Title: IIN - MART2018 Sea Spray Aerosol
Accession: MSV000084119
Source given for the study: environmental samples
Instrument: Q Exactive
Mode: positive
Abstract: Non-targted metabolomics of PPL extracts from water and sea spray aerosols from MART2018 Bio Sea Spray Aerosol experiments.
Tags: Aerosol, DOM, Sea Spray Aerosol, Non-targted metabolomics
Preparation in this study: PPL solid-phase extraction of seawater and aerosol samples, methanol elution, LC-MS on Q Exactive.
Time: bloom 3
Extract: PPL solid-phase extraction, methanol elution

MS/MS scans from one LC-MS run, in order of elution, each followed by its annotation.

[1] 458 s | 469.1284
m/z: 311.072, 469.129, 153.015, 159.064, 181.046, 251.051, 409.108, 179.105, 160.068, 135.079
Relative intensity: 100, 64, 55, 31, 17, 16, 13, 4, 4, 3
annotation: C12H16NaO8+, C19H26NaO12+ precursor, C5H6NaO4+, C7H11O4+, C7H10NaO4+, C10H12NaO6+, C17H22NaO10+ (loss of C2H4O2), C11H15O2+, -, -
-> Ion C19H26NaO12+, likely [M+Na]+ of C19H26O12; structure open. Class: Carboxylic acids and derivatives.

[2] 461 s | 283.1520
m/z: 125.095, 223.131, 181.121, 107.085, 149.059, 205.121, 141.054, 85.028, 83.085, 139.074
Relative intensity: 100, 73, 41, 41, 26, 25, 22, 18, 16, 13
annotation: C8H13O+, C13H19O3+ (loss of C2H4O2), C11H17O2+, C8H11+, C9H9O2+, C13H17O2+ (loss of C2H6O3), C7H9O3+, C4H5O2+, C6H11+, C8H11O2+
-> The ion is C15H23O5+.

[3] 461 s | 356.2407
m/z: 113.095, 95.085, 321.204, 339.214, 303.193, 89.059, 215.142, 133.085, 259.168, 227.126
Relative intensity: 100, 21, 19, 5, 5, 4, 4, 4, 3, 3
annotation: C7H13O+, C7H11+, C19H29O4+ (loss of H2O + NH3), C19H31O5+ (loss of NH3), C19H27O3+ (loss of 2 H2O + NH3), -, -, -, -, -
-> The ion is C19H34NO5+.

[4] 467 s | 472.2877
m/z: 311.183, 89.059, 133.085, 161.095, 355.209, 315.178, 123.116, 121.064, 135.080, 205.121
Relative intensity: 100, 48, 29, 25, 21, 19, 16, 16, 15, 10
annotation: C17H27O5+, C4H9O2+, C6H13O3+, C11H13O+, C19H31O6+, C16H27O6+, C9H15+, C8H9O+, C9H11O+, C13H17O2+
-> Ion C24H42NO8+, likely [M+NH4]+ of C24H38O8; structure open.

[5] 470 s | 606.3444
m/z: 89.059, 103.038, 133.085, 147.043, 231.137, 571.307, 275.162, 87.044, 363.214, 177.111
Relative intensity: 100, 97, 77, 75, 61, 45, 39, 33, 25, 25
annotation: C4H9O2+, C4H7O3+, C6H13O3+, C9H7O2+, C15H19O2+, C29H47O11+ (loss of H2O + NH3), C17H23O3+, C4H7O2+, -, C8H17O4+
-> Ion C29H52NO12+, likely [M+NH4]+ of C29H48O12; structure open.

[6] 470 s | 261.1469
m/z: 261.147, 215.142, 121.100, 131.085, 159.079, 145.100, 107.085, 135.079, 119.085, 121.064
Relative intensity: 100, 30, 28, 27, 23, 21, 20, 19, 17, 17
annotation: C16H21O3+ precursor, C15H19O+ (loss of CH2O2), C9H13+, C10H11+, C11H11O+, C11H13+, C8H11+, C9H11O+, C9H11+, C8H9O+
-> Level 3: related to the [M+H-H2O]+ ion of 9,9a-dihydroxy-3,4a,5-trimethyl-5,6,7,8,8a,9-hexahydro-4H-benzo[f][1]benzofuran-2-one, CC1=C2CC3(C)C(C)CCCC3C(O)C2(O)OC1=O, with +C (+12.0000 Da). Ion formula C16H21O3+. Treat the relationship as a lead only.

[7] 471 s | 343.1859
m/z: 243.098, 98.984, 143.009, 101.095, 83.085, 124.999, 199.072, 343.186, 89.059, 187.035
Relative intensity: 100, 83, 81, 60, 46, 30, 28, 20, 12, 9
annotation: C8H20O6P+, H4O4P+, C2H8O5P+, C6H13O+, C6H11+, C2H6O4P+, C6H16O5P+, C14H32O7P+ precursor, C4H9O2+, C4H12O6P+
-> Ion C14H32O7P+, likely [M+H]+ of C14H31O7P; structure open. Class: Organic phosphoric acids and derivatives.
Chance of each structure for C14H31O7P [M+H]+: bis(2-butoxyethyl) 2-hydroxyethyl phosphate, CCCCOCCOP(=O)(OCCO)OCCOCCCC, p=0.51; CCCCOCCOCCOP(=O)(O)OCCOCCCC (in silico), p=0.05; something else, p=0.44

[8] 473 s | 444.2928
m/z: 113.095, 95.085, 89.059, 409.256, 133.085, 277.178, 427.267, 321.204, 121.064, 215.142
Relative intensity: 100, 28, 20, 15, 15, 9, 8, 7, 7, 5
annotation: C7H13O+, C7H11+, C4H9O2+, C23H37O6+ (loss of H2O + NH3), C6H13O3+, -, C23H39O7+ (loss of NH3), -, C8H9O+, C15H19O+
-> Ion C23H42NO7+, likely [M+NH4]+ of C23H38O7; structure open.

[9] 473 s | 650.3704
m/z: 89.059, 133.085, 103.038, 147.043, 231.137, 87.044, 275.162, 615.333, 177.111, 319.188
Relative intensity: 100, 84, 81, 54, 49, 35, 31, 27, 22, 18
annotation: C4H9O2+, C6H13O3+, C4H7O3+, C9H7O2+, C15H19O2+, C4H7O2+, C17H23O3+, C31H51O12+ (loss of H2O + NH3), C8H17O4+, C19H27O4+
-> Ion C31H56NO13+, likely [M+NH4]+ of C31H52O13; structure open.

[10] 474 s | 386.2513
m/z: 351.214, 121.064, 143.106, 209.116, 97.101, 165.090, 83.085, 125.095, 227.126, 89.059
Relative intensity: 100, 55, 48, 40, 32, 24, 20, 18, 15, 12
annotation: C20H31O5+ (loss of H2O + NH3), C8H9O+, C8H15O2+, C12H17O3+, C7H13+, C10H13O2+, C6H11+, C8H13O+, C12H19O4+, C4H9O2+
-> The ion is C20H36NO6+.

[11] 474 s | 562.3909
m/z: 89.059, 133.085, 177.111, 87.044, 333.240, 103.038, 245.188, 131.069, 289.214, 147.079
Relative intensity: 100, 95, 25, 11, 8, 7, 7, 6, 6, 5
annotation: C4H9O2+, C6H13O3+, C8H17O4+, C4H7O2+, -, C4H7O3+, C17H25O+, C6H11O3+, C19H29O2+, C10H11O+
-> Ion C29H56NO9+, likely [M+NH4]+ of C29H52O9; structure open.

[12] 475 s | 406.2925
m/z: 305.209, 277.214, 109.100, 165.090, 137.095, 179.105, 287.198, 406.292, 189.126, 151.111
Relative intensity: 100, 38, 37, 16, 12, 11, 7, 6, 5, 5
annotation: C19H29O3+, C18H29O2+, C8H13+, C10H13O2+, C9H13O+, C11H15O2+, C19H27O2+, C24H40NO4+ precursor, C13H17O+, C10H15O+
-> The ion is C24H40NO4+.

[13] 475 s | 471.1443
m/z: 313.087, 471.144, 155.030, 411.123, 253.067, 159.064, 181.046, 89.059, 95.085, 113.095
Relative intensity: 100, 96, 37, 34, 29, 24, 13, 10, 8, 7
annotation: C12H18NaO8+, C19H28NaO12+ precursor, C5H8NaO4+, C17H24NaO10+ (loss of C2H4O2), C10H14NaO6+, C7H11O4+, C7H10NaO4+, C4H9O2+, C7H11+, C7H13O+
-> Ion C19H28NaO12+, likely [M+Na]+ of C19H28O12; structure open. Class: Carboxylic acids and derivatives.

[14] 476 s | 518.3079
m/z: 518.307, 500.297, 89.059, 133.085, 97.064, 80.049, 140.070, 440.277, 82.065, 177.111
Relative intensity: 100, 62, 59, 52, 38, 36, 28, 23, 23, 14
annotation: C29H44NO7+ precursor, C29H42NO6+ (loss of H2O), -, -, C6H9O+, C5H6N+, C7H10NO2+, C27H38NO4+ (loss of C2H6O3), C5H8N+, -
-> The ion is C29H44NO7+.

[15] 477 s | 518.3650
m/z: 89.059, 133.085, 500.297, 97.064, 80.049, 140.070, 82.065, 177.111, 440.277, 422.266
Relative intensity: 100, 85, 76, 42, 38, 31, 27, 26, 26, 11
annotation: -, -, -, C6H9O+, -, -, -, -, -, -
-> The ion is C27H52NO8+.

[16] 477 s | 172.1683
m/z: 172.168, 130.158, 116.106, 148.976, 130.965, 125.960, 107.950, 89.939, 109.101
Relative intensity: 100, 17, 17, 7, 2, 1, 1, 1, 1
annotation: C10H22NO+ precursor, C8H20N+ (loss of C2H2O), C6H14NO+ (loss of C4H8), -, -, -, -, -, -
-> Ion C10H22NO+, likely [M+H]+ of C10H21NO; structure open. Class: Carboxylic acids and derivatives.
Chance of each structure for C10H21NO [M+H]+: N,N-Dibutylacetamide, CCCCN(CCCC)C(C)=O, p=0.17; something else, p=0.83

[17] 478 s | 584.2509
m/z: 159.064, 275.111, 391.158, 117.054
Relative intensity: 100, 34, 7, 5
annotation: C7H11O4+, C12H19O7+, C17H27O10+, C5H9O3+
-> Best ion formula, uncertain: C24H42NO15+.

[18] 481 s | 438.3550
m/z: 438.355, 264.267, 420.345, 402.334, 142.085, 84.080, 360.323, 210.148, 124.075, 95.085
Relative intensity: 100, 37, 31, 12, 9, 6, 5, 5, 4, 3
annotation: C26H48NO4+ precursor, C18H34N+, C26H46NO3+ (loss of H2O), C26H44NO2+ (loss of 2 H2O), C7H12NO2+, C5H10N+, C24H42NO+ (loss of C2H6O3), C12H20NO2+, C7H10NO+, C7H11+
-> The ion is C26H48NO4+.

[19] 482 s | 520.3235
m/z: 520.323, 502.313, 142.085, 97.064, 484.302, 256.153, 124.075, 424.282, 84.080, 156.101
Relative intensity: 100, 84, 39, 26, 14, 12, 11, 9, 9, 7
annotation: C29H46NO7+ precursor, C29H44NO6+ (loss of H2O), C7H12NO2+, C6H9O+, C29H42NO5+ (loss of 2 H2O), C13H22NO4+, C7H10NO+, C27H38NO3+ (loss of C2H8O4), C5H10N+, C8H14NO2+
-> The ion is C29H46NO7+.

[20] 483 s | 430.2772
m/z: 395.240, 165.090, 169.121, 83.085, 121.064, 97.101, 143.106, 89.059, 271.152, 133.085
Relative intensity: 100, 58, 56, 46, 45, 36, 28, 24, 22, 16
annotation: C22H35O6+ (loss of H2O + NH3), C10H13O2+, C10H17O2+, C6H11+, C8H9O+, C7H13+, C8H15O2+, C4H9O2+, C14H23O5+, C6H13O3+
-> Ion C22H40NO7+, likely [M+NH4]+ of C22H36O7; structure open.

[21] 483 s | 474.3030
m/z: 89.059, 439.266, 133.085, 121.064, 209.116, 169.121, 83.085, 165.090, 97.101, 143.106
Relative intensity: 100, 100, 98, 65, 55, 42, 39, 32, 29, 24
annotation: C4H9O2+, C24H39O7+ (loss of H2O + NH3), C6H13O3+, C8H9O+, C12H17O3+, C10H17O2+, C6H11+, C10H13O2+, C7H13+, C8H15O2+
-> Ion C24H44NO8+, likely [M+NH4]+ of C24H40O8; structure open.

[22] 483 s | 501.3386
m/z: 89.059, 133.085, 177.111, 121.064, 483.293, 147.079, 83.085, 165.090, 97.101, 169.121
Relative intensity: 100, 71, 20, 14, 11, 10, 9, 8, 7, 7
annotation: -, -, -, C8H9O+, -, C10H11O+, C6H11+, C10H13O2+, C7H13+, C10H17O2+
-> Ion C27H49O8+, likely [M+H]+ of C27H48O8; structure open.

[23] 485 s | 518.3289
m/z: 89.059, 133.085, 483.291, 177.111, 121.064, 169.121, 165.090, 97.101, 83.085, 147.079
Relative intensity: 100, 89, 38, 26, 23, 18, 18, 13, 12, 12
annotation: C4H9O2+, C6H13O3+, C26H43O8+ (loss of H2O + NH3), C8H17O4+, C8H9O+, C10H17O2+, C10H13O2+, C7H13+, C6H11+, C10H11O+
-> Ion C26H48NO9+, likely [M+NH4]+ of C26H44O9; structure open.

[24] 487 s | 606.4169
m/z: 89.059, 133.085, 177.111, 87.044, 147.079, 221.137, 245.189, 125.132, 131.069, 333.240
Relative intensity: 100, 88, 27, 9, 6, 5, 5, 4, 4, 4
annotation: C4H9O2+, C6H13O3+, C8H17O4+, C4H7O2+, C10H11O+, C10H21O5+, C17H25O+, -, -, -
-> Ion C31H60NO10+, likely [M+NH4]+ of C31H56O10; structure open.

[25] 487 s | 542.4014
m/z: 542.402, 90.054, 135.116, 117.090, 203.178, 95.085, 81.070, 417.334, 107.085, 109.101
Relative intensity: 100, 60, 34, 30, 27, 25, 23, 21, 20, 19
annotation: C30H56NO7+ precursor, C3H8NO2+, C10H15+, C6H13O2+, C15H23+, C7H11+, C6H9+, C27H45O3+, C8H11+, C8H13+
-> Ion C30H56NO7+, likely [M+H]+ of C30H55NO7; structure open.

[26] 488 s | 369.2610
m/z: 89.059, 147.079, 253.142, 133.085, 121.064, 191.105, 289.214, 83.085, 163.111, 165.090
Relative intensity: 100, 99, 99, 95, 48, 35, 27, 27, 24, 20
annotation: -, C10H11O+, C14H21O4+, -, C8H9O+, C12H15O2+, C19H29O2+ (loss of C2H8O3), C6H11+, C11H15O+, C10H13O2+
-> Ion C21H37O5+, likely [M+H]+ of C21H36O5; structure open.

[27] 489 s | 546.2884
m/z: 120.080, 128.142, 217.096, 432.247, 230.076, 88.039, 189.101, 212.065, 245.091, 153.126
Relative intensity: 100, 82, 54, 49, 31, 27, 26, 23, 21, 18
annotation: C8H10N+, C8H18N+, C12H13N2O2+, C23H34N3O5+, C8H12N3O5+, C3H6NO2+, C11H13N2O+, C8H10N3O4+, C13H13N2O3+, C10H17O+
-> Ion C27H40N5O7+, likely [M+H]+ of C27H39N5O7; structure open.

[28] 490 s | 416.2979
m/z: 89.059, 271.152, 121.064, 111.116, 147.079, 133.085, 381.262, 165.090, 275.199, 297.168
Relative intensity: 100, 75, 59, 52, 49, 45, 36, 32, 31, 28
annotation: -, C14H23O5+, C8H9O+, C8H15+, C10H11O+, -, C22H37O5+ (loss of H2O + NH3), C10H13O2+, -, -
-> Ion C22H42NO6+, likely [M+NH4]+ of C22H38O6; structure open.

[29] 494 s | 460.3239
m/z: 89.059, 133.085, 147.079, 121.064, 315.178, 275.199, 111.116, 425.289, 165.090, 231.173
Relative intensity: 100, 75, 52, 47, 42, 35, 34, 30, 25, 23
annotation: -, -, C10H11O+, C8H9O+, C16H27O6+, -, C8H15+, -, C10H13O2+, C16H23O+
-> Ion C24H46NO7+, likely [M+NH4]+ of C24H42O7; structure open. Class: Benzene and substituted derivatives.

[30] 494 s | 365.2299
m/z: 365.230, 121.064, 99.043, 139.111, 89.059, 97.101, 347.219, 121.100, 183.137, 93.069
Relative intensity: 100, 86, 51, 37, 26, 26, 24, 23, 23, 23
annotation: C21H33O5+ precursor, C8H9O+, C5H7O2+, C9H15O+, -, C7H13+, C21H31O4+ (loss of H2O), C9H13+, C11H19O2+, C7H9+
-> The ion is C21H33O5+.
